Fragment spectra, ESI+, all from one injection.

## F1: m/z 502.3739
MZ=251.2006|INT=999 (C16H27O2+)
MZ=283.2268|INT=824 (C17H31O3+)
MZ=109.1014|INT=488 (C8H13+)
MZ=95.0858|INT=470 (C7H11+)
MZ=155.1066|INT=437 (C9H15O2+)
MZ=113.0963|INT=413 (C7H13O+)
MZ=121.1013|INT=398
MZ=125.0961|INT=376
MZ=123.0804|INT=360
MZ=97.0651|INT=343 (C6H9O+)
MZ=81.0700|INT=326 (C6H9+)
MZ=123.1169|INT=254 (C9H15+)
MZ=107.0858|INT=239 (C8H11+)
MZ=83.0856|INT=233 (C6H11+)
MZ=99.0443|INT=220 (C5H7O2+)
MZ=69.0698|INT=215 (C5H9+)
MZ=135.1167|INT=206 (C10H15+)
MZ=97.1014|INT=191 (C7H13+)
Call: C27H52NO7+; most likely C27H48O7 as [M+NH4]+. No structure assigned. (p = 0.97). It comes off at 639 s.

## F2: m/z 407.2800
MZ=149.0234|INT=999 (C8H5O3+)
MZ=69.0699|INT=214 (C5H9+)
MZ=71.0856|INT=163 (C5H11+)
MZ=167.0339|INT=137 (C8H7O4+)
MZ=111.1171|INT=124 (C8H15+)
MZ=57.0701|INT=123 (C4H9+)
MZ=109.1015|INT=60 (C8H13+)
MZ=123.0807|INT=55
MZ=129.1274|INT=53 (C8H17O+)
MZ=95.0859|INT=49 (C7H11+)
MZ=89.0599|INT=44
MZ=123.1169|INT=38
MZ=97.0650|INT=34
MZ=81.0700|INT=32
MZ=55.0545|INT=28
MZ=133.0860|INT=27
MZ=190.0497|INT=26
MZ=121.1014|INT=26
Call: Composition C24H39O5+; not identified further. Likely class: Benzene and substituted derivatives. (p = 0.99). It comes off at 625 s.

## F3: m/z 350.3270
MZ=151.0965|INT=999 (C6H15O4+)
MZ=89.0598|INT=799
MZ=133.0858|INT=107
MZ=107.0705|INT=67 (C4H11O3+)
MZ=130.0862|INT=58
MZ=57.0701|INT=52 (C4H9+)
MZ=71.0855|INT=45 (C5H11+)
MZ=85.1013|INT=32
MZ=97.0650|INT=27
MZ=123.0804|INT=25
MZ=101.0601|INT=25
MZ=309.1308|INT=18
MZ=109.0649|INT=15
MZ=115.0756|INT=15
MZ=99.0444|INT=14
MZ=169.0858|INT=13
MZ=125.0597|INT=12
MZ=95.0858|INT=11
Call: C19H44NO4+; most likely C19H40O4 as [M+NH4]+. No structure assigned. Likely class: Organooxygen compounds. (p = 0.94). It comes off at 633 s.
Structure candidates for C19H40O4 [M+NH4]+, most likely first: 2-[2-(2-tridecoxyethoxy)ethoxy]ethanol, CCCCCCCCCCCCCOCCOCCOCCO (50%); 2-[2-(2-tridecan-2-yloxyethoxy)ethoxy]ethanol, CCCCCCCCCCCC(C)OCCOCCOCCO (9%); none of these (41%)

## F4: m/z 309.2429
MZ=277.2162|INT=999 (C18H29O2+ (loss of CH4O))
MZ=123.0805|INT=369
MZ=59.0493|INT=360 (C3H7O+)
MZ=151.1118|INT=352 (C10H15O+)
MZ=81.0700|INT=348 (C6H9+)
MZ=95.0857|INT=344 (C7H11+)
MZ=109.1014|INT=333 (C8H13+)
MZ=93.0701|INT=301 (C7H9+)
MZ=107.0858|INT=289 (C8H11+)
MZ=67.0543|INT=266 (C5H7+)
MZ=121.1013|INT=265
MZ=69.0698|INT=262 (C5H9+)
MZ=133.1009|INT=230 (C10H13+)
MZ=99.0807|INT=221 (C6H11O+)
MZ=95.0494|INT=214 (C6H7O+)
MZ=309.2424|INT=211 (precursor)
MZ=83.0856|INT=206 (C6H11+)
MZ=125.0961|INT=199
Call: Composition C19H33O3+; not identified further. Likely class: Fatty Acyls. (p = 1.00). It comes off at 633 s.

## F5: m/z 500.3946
MZ=170.1174|INT=999 (C9H16NO2+)
MZ=313.2738|INT=430 (C19H37O3+)
MZ=482.3832|INT=356 (C28H52NO5+ (loss of H2O))
MZ=125.0961|INT=225
MZ=107.0858|INT=195 (C8H11+)
MZ=97.1014|INT=147 (C7H13+)
MZ=153.0910|INT=131 (C9H13O2+)
MZ=135.0804|INT=127 (C9H11O+)
MZ=57.0701|INT=125 (C4H9+)
MZ=244.1544|INT=122 (C12H22NO4+)
MZ=142.1227|INT=117 (C8H16NO+)
MZ=95.0857|INT=117 (C7H11+)
MZ=109.1014|INT=111 (C8H13+)
MZ=83.0855|INT=99 (C6H11+)
MZ=71.0856|INT=90 (C5H11+)
MZ=81.0699|INT=83 (C6H9+)
MZ=189.1121|INT=68 (C9H17O4+)
MZ=124.1122|INT=68 (C8H14N+)
Call: C28H54NO6+; most likely C28H53NO6 as [M+H]+. No structure assigned. Likely class: Glycerolipids. (p = 0.99). It comes off at 603 s.

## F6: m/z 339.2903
MZ=109.1015|INT=999 (C8H13+)
MZ=321.2790|INT=955 (C21H37O2+ (loss of H2O))
MZ=151.1481|INT=497 (C11H19+)
MZ=95.0858|INT=496 (C7H11+)
MZ=123.1169|INT=491 (C9H15+)
MZ=69.0699|INT=386 (C5H9+)
MZ=121.1013|INT=349
MZ=137.0961|INT=320
MZ=83.0856|INT=305 (C6H11+)
MZ=149.1325|INT=294 (C11H17+)
MZ=111.0807|INT=248 (C7H11O+)
MZ=81.0700|INT=244 (C6H9+)
MZ=97.1015|INT=235 (C7H13+)
MZ=123.0806|INT=215
MZ=163.1481|INT=195 (C12H19+)
MZ=339.2906|INT=192 (precursor)
MZ=137.1323|INT=189 (C10H17+)
MZ=107.0859|INT=188 (C8H11+)
Call: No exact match. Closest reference: FA 18:1 ([M+H]+ 283.2632), shifted by +56.0262 (+C3H4O). Ion C21H39O3+, neutral C21H38O3. The formula is firmer than the structure. It comes off at 607 s.

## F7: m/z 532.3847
MZ=83.0856|INT=999 (C6H11+)
MZ=139.0752|INT=994 (C8H11O2+)
MZ=497.3469|INT=772 (C28H49O7+ (loss of H2O + NH3))
MZ=277.2161|INT=608 (C18H29O2+)
MZ=313.2738|INT=599 (C19H37O3+)
MZ=167.0703|INT=558 (C9H11O3+)
MZ=125.0961|INT=519
MZ=95.0858|INT=435 (C7H11+)
MZ=203.1272|INT=394 (C10H19O4+)
MZ=97.0651|INT=391 (C6H9O+)
MZ=109.1014|INT=386 (C8H13+)
MZ=111.0807|INT=363 (C7H11O+)
MZ=97.1015|INT=338 (C7H13+)
MZ=241.1071|INT=336 (C12H17O5+)
MZ=309.2424|INT=330 (C19H33O3+)
MZ=123.0806|INT=329
MZ=93.0701|INT=316 (C7H9+)
MZ=107.0858|INT=305 (C8H11+)
Call: C28H54NO8+; most likely C28H50O8 as [M+NH4]+. No structure assigned. (p = 0.90). It comes off at 644 s.

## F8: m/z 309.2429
MZ=277.2164|INT=999 (C18H29O2+ (loss of CH4O))
MZ=123.0805|INT=900
MZ=59.0493|INT=765
MZ=109.1014|INT=728 (C8H13+)
MZ=95.0858|INT=679 (C7H11+)
MZ=107.0857|INT=594 (C8H11+)
MZ=81.0699|INT=523 (C6H9+)
MZ=121.1011|INT=512
MZ=309.2426|INT=495 (precursor)
MZ=69.0699|INT=464 (C5H9+)
MZ=99.0807|INT=446 (C6H11O+)
MZ=93.0701|INT=439 (C7H9+)
MZ=67.0543|INT=410 (C5H7+)
MZ=71.0856|INT=384 (C5H11+)
MZ=151.1117|INT=354 (C10H15O+)
MZ=109.0651|INT=353 (C7H9O+)
MZ=119.0856|INT=351 (C9H11+)
MZ=125.0963|INT=347
Call: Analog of FA 18:3;O; mass difference +14.0157, +CH2. Likely C19H32O3, observed as [M+H]+. Probably one more CH2 (methylated form or homolog); the site is not known. The scaffold is a hypothesis. It comes off at 600 s.

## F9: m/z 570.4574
MZ=89.0599|INT=999 (C4H9O2+)
MZ=133.0859|INT=719 (C6H13O3+)
MZ=371.2277|INT=384 (C16H35O9+)
MZ=177.1120|INT=228 (C8H17O4+)
MZ=570.4550|INT=161 (precursor)
MZ=109.1014|INT=115 (C8H13+)
MZ=95.0857|INT=95 (C7H11+)
MZ=130.0862|INT=71
MZ=123.1168|INT=70 (C9H15+)
MZ=112.0872|INT=65
MZ=81.0699|INT=64 (C6H9+)
MZ=87.0919|INT=64
MZ=87.0441|INT=61 (C4H7O2+)
MZ=97.0652|INT=60 (C6H9O+)
MZ=123.0806|INT=60
MZ=83.0856|INT=57 (C6H11+)
MZ=69.0699|INT=49 (C5H9+)
MZ=121.1014|INT=48
Call: C29H64NO9+; most likely C29H60O9 as [M+NH4]+. No structure assigned. Likely class: Organooxygen compounds. (p = 0.92). It comes off at 646 s.
Structure candidates for C29H60O9 [M+NH4]+, most likely first: CCCCCCCCCCCCCOCCOCCOCCOCCOCCOCCOCCOCCO (30%); CC(C)CCCCCCCCCCOCCOCCOCCOCCOCCOCCOCCOCCO (7%); none of these (63%)

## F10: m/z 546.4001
MZ=511.3623|INT=999 (C29H51O7+ (loss of H2O + NH3))
MZ=259.1540|INT=939 (C13H23O5+)
MZ=125.0961|INT=639
MZ=327.2531|INT=577 (C19H35O4+)
MZ=227.1279|INT=569 (C12H19O4+)
MZ=95.0857|INT=476 (C7H11+)
MZ=109.1014|INT=460 (C8H13+)
MZ=97.1015|INT=438 (C7H13+)
MZ=97.0651|INT=362 (C6H9O+)
MZ=203.1272|INT=342 (C10H19O4+)
MZ=81.0700|INT=340 (C6H9+)
MZ=123.0805|INT=323
MZ=83.0856|INT=309 (C6H11+)
MZ=189.1118|INT=280 (C9H17O4+)
MZ=99.0443|INT=272 (C5H7O2+)
MZ=107.0857|INT=261 (C8H11+)
MZ=69.0699|INT=255 (C5H9+)
MZ=123.1169|INT=235 (C9H15+)
Call: C29H56NO8+; most likely C29H52O8 as [M+NH4]+. No structure assigned. (p = 0.97). It comes off at 632 s.

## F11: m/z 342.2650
MZ=125.0962|INT=999
MZ=139.1116|INT=646 (C9H15O+)
MZ=179.1066|INT=335 (C11H15O2+)
MZ=81.0336|INT=307 (C5H5O+)
MZ=211.1327|INT=253 (C12H19O3+)
MZ=109.1015|INT=250 (C8H13+)
MZ=69.0700|INT=184 (C5H9+)
MZ=81.0701|INT=175 (C6H9+)
MZ=95.0859|INT=164 (C7H11+)
MZ=283.2633|INT=164 (C18H35O2+ (loss of CHNO2))
MZ=293.2120|INT=157 (C18H29O3+ (loss of CH7NO))
MZ=123.1171|INT=150 (C9H15+)
MZ=97.0650|INT=143 (C6H9O+)
MZ=307.2631|INT=140
MZ=121.1011|INT=139
MZ=97.1016|INT=132 (C7H13+)
MZ=247.2066|INT=132 (C17H27O+ (loss of C2H9NO3))
MZ=193.1223|INT=126
Call: C19H36NO4+; most likely C19H32O4 as [M+NH4]+. No structure assigned. (p = 0.95). It comes off at 596 s.

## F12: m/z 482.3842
MZ=170.1175|INT=999 (C9H16NO2+)
MZ=482.3841|INT=351 (precursor)
MZ=89.0598|INT=300
MZ=125.0961|INT=245
MZ=107.0857|INT=234 (C8H11+)
MZ=283.1755|INT=192
MZ=109.1014|INT=191 (C8H13+)
MZ=133.0859|INT=181
MZ=97.1014|INT=172 (C7H13+)
MZ=95.0858|INT=164 (C7H11+)
MZ=97.0650|INT=152 (C6H9O+)
MZ=135.0803|INT=150 (C9H11O+)
MZ=153.0911|INT=139 (C9H13O2+)
MZ=83.0856|INT=138 (C6H11+)
MZ=81.0701|INT=130 (C6H9+)
MZ=57.0701|INT=118 (C4H9+)
MZ=142.1226|INT=104 (C8H16NO+)
MZ=99.0443|INT=103 (C5H7O2+)
Call: Composition C28H52NO5+; not identified further. Another ion of the same compound would help confirm this. (p = 0.95). It comes off at 604 s.

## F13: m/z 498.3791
MZ=170.1174|INT=999 (C9H16NO2+)
MZ=480.3674|INT=376 (C28H50NO5+ (loss of H2O))
MZ=125.0961|INT=217
MZ=107.0858|INT=182 (C8H11+)
MZ=311.2583|INT=178 (C19H35O3+)
MZ=97.1015|INT=156 (C7H13+)
MZ=135.0804|INT=139 (C9H11O+)
MZ=153.0910|INT=129 (C9H13O2+)
MZ=142.1227|INT=113 (C8H16NO+)
MZ=244.1544|INT=106 (C12H22NO4+)
MZ=83.0856|INT=91 (C6H11+)
MZ=124.1121|INT=70 (C8H14N+)
MZ=109.1014|INT=63 (C8H13+)
MZ=81.0700|INT=61 (C6H9+)
MZ=189.1119|INT=57 (C9H17O4+)
MZ=69.0699|INT=56 (C5H9+)
MZ=227.1278|INT=55 (C12H19O4+)
MZ=95.0858|INT=52 (C7H11+)
Call: C28H52NO6+; most likely C28H51NO6 as [M+H]+. No structure assigned. Likely class: Glycerolipids. (p = 0.99). It comes off at 629 s.
Structure candidates for C28H51NO6 [M+H]+, most likely first: CCCCCCC=CCCCCCCCC(=O)OC(CO)COC(=O)CCCCCCCC(N)=O (in silico) (9%); CCCCCCC=CCCCCCCCC(=O)OCC(O)COC(=O)CCCCCCCC(N)=O (in silico) (4%); none of these (87%)

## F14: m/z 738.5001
MZ=313.2737|INT=999 (C19H37O3+)
MZ=541.4089|INT=955 (C31H57O7+)
MZ=133.1011|INT=598 (C10H13+)
MZ=179.1065|INT=521 (C11H15O2+)
MZ=303.1802|INT=427 (C15H27O6+)
MZ=151.1117|INT=374 (C10H15O+)
MZ=285.1696|INT=244 (C15H25O5+)
MZ=161.0960|INT=196 (C11H13O+)
MZ=211.1329|INT=195 (C12H19O3+)
MZ=109.1013|INT=183 (C8H13+)
MZ=95.0857|INT=164 (C7H11+)
MZ=253.1435|INT=140 (C14H21O4+)
MZ=97.0650|INT=132 (C6H9O+)
MZ=57.0701|INT=127 (C4H9+)
MZ=229.1432|INT=127 (C12H21O4+)
MZ=81.0700|INT=122 (C6H9+)
MZ=71.0856|INT=120 (C5H11+)
MZ=123.0804|INT=110
Call: C37H72NO13+; most likely C37H68O13 as [M+NH4]+. No structure assigned. (p = 0.97). It comes off at 635 s.

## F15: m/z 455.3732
MZ=455.3724|INT=999 (precursor)
MZ=97.1015|INT=728 (C7H13+)
MZ=125.0961|INT=616
MZ=95.0858|INT=507 (C7H11+)
MZ=57.0701|INT=495 (C4H9+)
MZ=71.0855|INT=448 (C5H11+)
MZ=55.0545|INT=437 (C4H7+)
MZ=83.0856|INT=419 (C6H11+)
MZ=81.0700|INT=356 (C6H9+)
MZ=109.1014|INT=339 (C8H13+)
MZ=85.1013|INT=288 (C6H13+)
MZ=107.0858|INT=285 (C8H11+)
MZ=239.2370|INT=270
MZ=67.0543|INT=218 (C5H7+)
MZ=69.0699|INT=215 (C5H9+)
MZ=79.0543|INT=189 (C6H7+)
MZ=123.1169|INT=159 (C9H15+)
MZ=123.0804|INT=149
Call: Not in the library, but it fragments like MG 24:1 offset by +13.9793 = +O -H2. That gives C27H50O5 ([M+H]+). The scaffold is a hypothesis. It comes off at 623 s.

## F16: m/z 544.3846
MZ=509.3468|INT=999 (C29H49O7+ (loss of H2O + NH3))
MZ=259.1542|INT=652 (C13H23O5+)
MZ=125.0962|INT=581
MZ=227.1280|INT=381 (C12H19O4+)
MZ=121.1013|INT=380
MZ=97.1015|INT=354 (C7H13+)
MZ=109.1015|INT=341 (C8H13+)
MZ=205.1951|INT=330 (C15H25+)
MZ=95.0858|INT=309 (C7H11+)
MZ=325.2381|INT=307 (C19H33O4+)
MZ=107.0858|INT=282 (C8H11+)
MZ=203.1276|INT=269 (C10H19O4+)
MZ=81.0700|INT=268 (C6H9+)
MZ=135.1168|INT=219 (C10H15+)
MZ=69.0699|INT=212 (C5H9+)
MZ=123.1169|INT=204 (C9H15+)
MZ=93.0702|INT=191 (C7H9+)
MZ=123.0806|INT=191
Call: C29H54NO8+; most likely C29H50O8 as [M+NH4]+. No structure assigned. (p = 0.98). It comes off at 619 s.

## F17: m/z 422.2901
MZ=127.1117|INT=999 (C8H15O+)
MZ=149.0233|INT=400 (C8H5O3+)
MZ=109.1014|INT=361 (C8H13+)
MZ=71.0855|INT=149 (C5H11+)
MZ=57.0701|INT=100 (C4H9+)
MZ=89.0599|INT=78
MZ=97.0651|INT=70 (C6H9O+)
MZ=99.0443|INT=54 (C5H7O2+)
MZ=113.0962|INT=50 (C7H13O+)
MZ=255.2318|INT=49 (C16H31O2+)
MZ=69.0699|INT=47 (C5H9+)
MZ=123.0805|INT=47
MZ=95.0858|INT=40 (C7H11+)
MZ=133.0858|INT=39
MZ=83.0856|INT=39
MZ=113.0599|INT=38
MZ=101.0601|INT=36
MZ=71.0492|INT=35
Call: Composition C24H40NO5+; not identified further. (p = 0.94). It comes off at 632 s.

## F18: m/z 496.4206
MZ=89.0598|INT=999
MZ=133.0858|INT=618
MZ=283.1751|INT=580 (C12H27O7+)
MZ=177.1120|INT=195
MZ=130.0862|INT=61
MZ=107.0705|INT=43 (C4H11O3+)
MZ=195.1224|INT=38
MZ=239.1488|INT=37
MZ=57.0701|INT=26
MZ=71.0856|INT=24
MZ=87.0442|INT=22
MZ=109.1015|INT=17
MZ=151.0965|INT=16
MZ=97.0651|INT=15
MZ=85.1013|INT=14
MZ=95.0858|INT=13
MZ=123.0804|INT=12
MZ=221.1386|INT=11
Call: C26H58NO7+; most likely C26H54O7 as [M+NH4]+. No structure assigned. Likely class: Organooxygen compounds. (p = 0.92). It comes off at 648 s.
Structure candidates for C26H54O7 [M+NH4]+, most likely first: 3,6,9,12,15,18-Hexaoxadotriacontan-1-ol, CCCCCCCCCCCCCCOCCOCCOCCOCCOCCOCCO (30%); CCCCCCCCCCCCC(C)OCCOCCOCCOCCOCCOCCO (in silico) (7%); none of these (63%)

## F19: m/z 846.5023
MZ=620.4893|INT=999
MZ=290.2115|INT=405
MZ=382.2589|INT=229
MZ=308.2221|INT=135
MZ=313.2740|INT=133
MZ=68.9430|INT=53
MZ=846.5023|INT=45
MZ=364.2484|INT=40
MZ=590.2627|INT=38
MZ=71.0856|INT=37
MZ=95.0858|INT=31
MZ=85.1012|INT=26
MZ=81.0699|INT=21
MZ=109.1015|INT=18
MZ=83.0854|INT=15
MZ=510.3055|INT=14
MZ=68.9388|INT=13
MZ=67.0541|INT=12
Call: No confident match or formula. It comes off at 594 s.

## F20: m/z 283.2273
MZ=125.0962|INT=999
MZ=251.2007|INT=940 (C16H27O2+ (loss of CH4O))
MZ=109.1014|INT=329 (C8H13+)
MZ=95.0858|INT=317 (C7H11+)
MZ=81.0700|INT=302 (C6H9+)
MZ=121.1013|INT=295
MZ=233.1902|INT=258 (C16H25O+ (loss of CH6O2))
MZ=135.1168|INT=246 (C10H15+)
MZ=205.1951|INT=245 (C15H25+ (loss of C2H6O3))
MZ=107.0858|INT=223 (C8H11+)
MZ=97.1015|INT=220 (C7H13+)
MZ=55.0181|INT=219 (C3H3O+)
MZ=67.0543|INT=201 (C5H7+)
MZ=93.0702|INT=189 (C7H9+)
MZ=55.0545|INT=187 (C4H7+)
MZ=123.0806|INT=179
MZ=123.1169|INT=178 (C9H15+)
MZ=69.0699|INT=147 (C5H9+)
Call: Composition C17H31O3+; not identified further. Likely class: Fatty Acyls. (p = 1.00). It comes off at 609 s.

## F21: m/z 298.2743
MZ=57.0701|INT=999 (C4H9+)
MZ=257.2475|INT=800 (C16H33O2+ (loss of C2H3N))
MZ=71.0856|INT=750 (C5H11+)
MZ=85.1013|INT=449 (C6H13+)
MZ=95.0858|INT=389 (C7H11+)
MZ=298.2747|INT=354 (precursor)
MZ=83.0856|INT=267 (C6H11+)
MZ=81.0700|INT=263 (C6H9+)
MZ=239.2368|INT=241 (C16H31O+ (loss of C2H5NO))
MZ=109.1014|INT=224 (C8H13+)
MZ=89.0599|INT=217
MZ=69.0699|INT=202 (C5H9+)
MZ=103.0757|INT=196 (C5H11O2+)
MZ=97.1015|INT=168 (C7H13+)
MZ=123.1170|INT=150 (C9H15+)
MZ=55.0545|INT=142 (C4H7+)
MZ=67.0543|INT=110 (C5H7+)
MZ=275.2587|INT=65
Call: Composition C18H36NO2+; not identified further. (p = 1.00). It comes off at 593 s.

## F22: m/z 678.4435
MZ=311.2582|INT=999 (C19H35O3+)
MZ=227.1279|INT=931 (C12H19O4+)
MZ=245.1385|INT=876 (C12H21O5+)
MZ=481.3517|INT=696 (C28H49O6+)
MZ=189.1118|INT=471 (C9H17O4+)
MZ=125.0961|INT=440
MZ=89.0599|INT=297 (C4H9O2+)
MZ=97.1015|INT=271 (C7H13+)
MZ=133.0859|INT=192 (C6H13O3+)
MZ=95.0857|INT=157 (C7H11+)
MZ=97.0651|INT=155 (C6H9O+)
MZ=83.0856|INT=143 (C6H11+)
MZ=71.0855|INT=141 (C5H11+)
MZ=123.0806|INT=138
MZ=81.0699|INT=137 (C6H9+)
MZ=107.0857|INT=125 (C8H11+)
MZ=69.0699|INT=109 (C5H9+)
MZ=109.1014|INT=108 (C8H13+)
Call: C34H64NO12+; most likely C34H60O12 as [M+NH4]+. No structure assigned. (p = 0.94). It comes off at 598 s.

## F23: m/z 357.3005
MZ=121.1013|INT=999
MZ=265.2526|INT=953 (C18H33O+ (loss of C3H8O3))
MZ=95.0858|INT=900 (C7H11+)
MZ=247.2421|INT=805 (C18H31+)
MZ=135.1168|INT=757 (C10H15+)
MZ=81.0700|INT=691 (C6H9+)
MZ=339.2896|INT=684 (C21H39O3+ (loss of H2O))
MZ=109.1014|INT=636 (C8H13+)
MZ=83.0856|INT=613 (C6H11+)
MZ=69.0699|INT=599 (C5H9+)
MZ=97.1015|INT=501 (C7H13+)
MZ=279.2321|INT=480 (C18H31O2+ (loss of C3H10O2))
MZ=67.0543|INT=450 (C5H7+)
MZ=107.0857|INT=391 (C8H11+)
MZ=97.0651|INT=371 (C6H9O+)
MZ=93.0702|INT=335 (C7H9+)
MZ=149.1325|INT=332 (C11H17+)
MZ=57.0701|INT=320 (C4H9+)
Call: Composition C21H41O4+; not identified further. Likely class: Glycerolipids. (p = 1.00). It comes off at 602 s.

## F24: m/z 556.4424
MZ=89.0598|INT=999 (C4H9O2+)
MZ=133.0858|INT=627 (C6H13O3+)
MZ=371.2274|INT=290 (C16H35O9+)
MZ=177.1120|INT=205 (C8H17O4+)
MZ=105.0702|INT=153 (C8H9+)
MZ=109.1014|INT=99 (C8H13+)
MZ=57.0701|INT=97 (C4H9+)
MZ=95.0857|INT=85 (C7H11+)
MZ=227.1273|INT=78 (C12H19O4+)
MZ=123.0804|INT=75
MZ=97.0651|INT=75 (C6H9O+)
MZ=130.0864|INT=75
MZ=71.0855|INT=74 (C5H11+)
MZ=107.0857|INT=61 (C8H11+)
MZ=69.0698|INT=61 (C5H9+)
MZ=85.1013|INT=60 (C6H13+)
MZ=85.0761|INT=56
MZ=123.1167|INT=56 (C9H15+)
Call: C28H62NO9+; most likely C28H58O9 as [M+NH4]+. No structure assigned. Likely class: Organooxygen compounds. (p = 0.93). It comes off at 620 s.
Structure candidates for C28H58O9 [M+NH4]+, most likely first: Octaethylene glycol monododecyl ether, CCCCCCCCCCCCOCCOCCOCCOCCOCCOCCOCCOCCO (50%); CCCCCCCCCCCCC(O)COCCOCCOCCOCCOCCOCCOCCO (4%); none of these (46%)

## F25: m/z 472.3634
MZ=251.2005|INT=999 (C16H27O2+)
MZ=283.2268|INT=863 (C17H31O3+)
MZ=109.1014|INT=806 (C8H13+)
MZ=127.1117|INT=270 (C8H15O+)
MZ=155.1066|INT=246 (C9H15O2+)
MZ=125.0960|INT=232
MZ=113.0963|INT=206 (C7H13O+)
MZ=95.0857|INT=192 (C7H11+)
MZ=121.1012|INT=140
MZ=81.0700|INT=129 (C6H9+)
MZ=173.1170|INT=114 (C9H17O3+)
MZ=123.1168|INT=110 (C9H15+)
MZ=233.1905|INT=99 (C16H25O+)
MZ=123.0805|INT=99
MZ=141.0908|INT=98 (C8H13O2+)
MZ=67.0542|INT=93 (C5H7+)
MZ=107.0858|INT=91 (C8H11+)
MZ=97.0651|INT=88 (C6H9O+)
Call: C26H50NO6+; most likely C26H46O6 as [M+NH4]+. No structure assigned. (p = 0.98). It comes off at 622 s.

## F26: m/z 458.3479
MZ=315.1808|INT=999 (C16H27O6+)
MZ=89.0598|INT=976
MZ=109.1014|INT=766 (C8H13+)
MZ=123.0805|INT=763
MZ=133.0858|INT=762
MZ=121.0649|INT=745 (C8H9O+)
MZ=165.0908|INT=664 (C10H13O2+)
MZ=95.0858|INT=639 (C7H11+)
MZ=71.0855|INT=573 (C5H11+)
MZ=97.0651|INT=562 (C6H9O+)
MZ=123.1167|INT=542 (C9H15+)
MZ=121.1013|INT=516
MZ=169.0856|INT=487 (C9H13O3+)
MZ=83.0855|INT=439 (C6H11+)
MZ=81.0701|INT=432 (C6H9+)
MZ=69.0699|INT=422 (C5H9+)
MZ=187.0963|INT=415 (C9H15O4+)
MZ=85.1013|INT=391 (C6H13+)
Call: Best ion formula, uncertain: C25H48NO6+. (p = 0.82). It comes off at 605 s.

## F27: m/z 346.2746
MZ=346.2746|INT=999 (precursor)
MZ=328.2639|INT=668 (C22H34NO+ (loss of H2O))
MZ=300.2687|INT=592 (C21H34N+ (loss of CH2O2))
MZ=310.2534|INT=76 (C22H32N+ (loss of 2 H2O))
MZ=97.0651|INT=69 (C6H9O+)
MZ=113.0599|INT=60 (C6H9O2+)
MZ=123.0806|INT=55
MZ=95.0857|INT=52 (C7H11+)
MZ=99.0443|INT=45 (C5H7O2+)
MZ=69.0699|INT=41 (C5H9+)
MZ=169.0858|INT=40
MZ=83.0856|INT=38 (C6H11+)
MZ=81.0700|INT=37 (C6H9+)
MZ=109.1015|INT=36 (C8H13+)
MZ=111.0806|INT=35 (C7H11O+)
MZ=57.0701|INT=34 (C4H9+)
MZ=101.0600|INT=30 (C5H9O2+)
MZ=109.0649|INT=30 (C7H9O+)
Call: C22H36NO2+; most likely C22H35NO2 as [M+H]+. No structure assigned. (p = 0.81). It comes off at 634 s.

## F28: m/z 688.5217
MZ=89.0599|INT=999 (C4H9O2+)
MZ=133.0858|INT=708 (C6H13O3+)
MZ=177.1120|INT=230 (C8H17O4+)
MZ=503.3053|INT=170 (C22H47O12+)
MZ=87.0442|INT=94 (C4H7O2+)
MZ=130.0862|INT=78
MZ=107.0705|INT=49 (C4H11O3+)
MZ=221.1381|INT=37
MZ=688.5213|INT=35 (precursor)
MZ=123.0805|INT=31
MZ=131.0704|INT=31
MZ=97.0652|INT=30
MZ=95.0858|INT=27
MZ=109.1013|INT=25
MZ=73.0649|INT=22
MZ=283.1752|INT=18
MZ=123.1167|INT=17
MZ=57.0700|INT=17
Call: Best ion formula, uncertain: C34H74NO12+. Likely class: Organooxygen compounds. (p = 0.89). It comes off at 606 s.

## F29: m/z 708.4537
MZ=313.2738|INT=999 (C19H37O3+)
MZ=167.0702|INT=339 (C9H11O3+)
MZ=139.0753|INT=235 (C8H11O2+)
MZ=511.3621|INT=206 (C29H51O7+)
MZ=273.1331|INT=122 (C13H21O6+)
MZ=57.0701|INT=85 (C4H9+)
MZ=95.0858|INT=80 (C7H11+)
MZ=71.0856|INT=75 (C5H11+)
MZ=121.0650|INT=60 (C8H9O+)
MZ=153.0910|INT=55 (C9H13O2+)
MZ=199.0963|INT=52 (C10H15O4+)
MZ=497.3463|INT=51 (C28H49O7+)
MZ=241.1069|INT=51 (C12H17O5+)
MZ=81.0700|INT=50 (C6H9+)
MZ=85.1013|INT=48 (C6H13+)
MZ=93.0701|INT=46 (C7H9+)
MZ=83.0856|INT=43 (C6H11+)
MZ=109.1014|INT=41 (C8H13+)
Call: C35H66NO13+; most likely C35H62O13 as [M+NH4]+. No structure assigned. (p = 0.97). It comes off at 622 s.

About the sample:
Listed for the study as a whole: environmental samples, Synechococcus
Instrument: Q Exactive
Method: positive mode, Q Exactive, MS2 DDA
Material: Synechococcus algae extract only
Study: DOM LCMS Interlab Ring Trial - Lab 2
Tags: Interlab DOM LCMS ring trial
